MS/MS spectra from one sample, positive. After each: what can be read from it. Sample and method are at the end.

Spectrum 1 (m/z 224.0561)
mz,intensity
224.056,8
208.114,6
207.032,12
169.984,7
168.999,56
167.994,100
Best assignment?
Ion C11H14NS2+, likely [M+H]+ of C11H13NS2; structure open. Class: Benzothiazoles. tR 423 s.
Annotated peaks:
m/z 167.994 C7H6NS2+ loss of C4H8
m/z 224.056 C11H14NS2+ precursor
Possible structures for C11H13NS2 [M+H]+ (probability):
2-tert-butylsulfanyl-1,3-benzothiazole, CC(C)(C)Sc1nc2ccccc2s1 (20%)
Butylcaptax, CCCCSc1nc2ccccc2s1 (7%)
2-butan-2-ylsulfanyl-1,3-benzothiazole, CCC(C)Sc1nc2ccccc2s1 (3%)
other (70%)

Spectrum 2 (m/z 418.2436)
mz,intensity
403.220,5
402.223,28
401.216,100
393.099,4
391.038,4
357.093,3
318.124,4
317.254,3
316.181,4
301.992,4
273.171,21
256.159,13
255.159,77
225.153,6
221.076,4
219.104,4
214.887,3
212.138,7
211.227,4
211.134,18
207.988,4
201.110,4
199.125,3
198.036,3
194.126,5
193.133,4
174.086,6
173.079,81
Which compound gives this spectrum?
Ion formula C20H36NO8+; adduct and structure open. tR 352 s.
Annotated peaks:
m/z 211.134 C15H17N+•
m/z 255.159 C14H23O4+
m/z 273.171 C17H23NO2+•
m/z 401.216 C20H33O8+ loss of NH3

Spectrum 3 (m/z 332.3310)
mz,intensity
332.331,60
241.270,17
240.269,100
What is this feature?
[M]+ of C23H42N: Benzyl-dimethyl-tetradecylammonium, CCCCCCCCCCCCCC[N+](C)(C)Cc1ccccc1, or an isomer much like it. Class: Benzene and substituted derivatives. tR 429 s.
Annotated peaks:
m/z 240.269 C16H34N+ loss of C7H8
m/z 332.331 C23H42N+ precursor
Possible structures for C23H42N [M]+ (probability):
Benzyl-dimethyl-tetradecylammonium, CCCCCCCCCCCCCC[N+](C)(C)Cc1ccccc1 (97%)
other (3%)

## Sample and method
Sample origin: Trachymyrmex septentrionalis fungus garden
MS platform: maXis
Study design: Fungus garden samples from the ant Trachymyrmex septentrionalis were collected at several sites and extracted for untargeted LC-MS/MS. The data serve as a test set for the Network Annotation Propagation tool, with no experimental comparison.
Sample: extract: dichloromethane/methanol; method: C18 reversed phase, ESI, maXis Q-TOF; material: fungus garden
Data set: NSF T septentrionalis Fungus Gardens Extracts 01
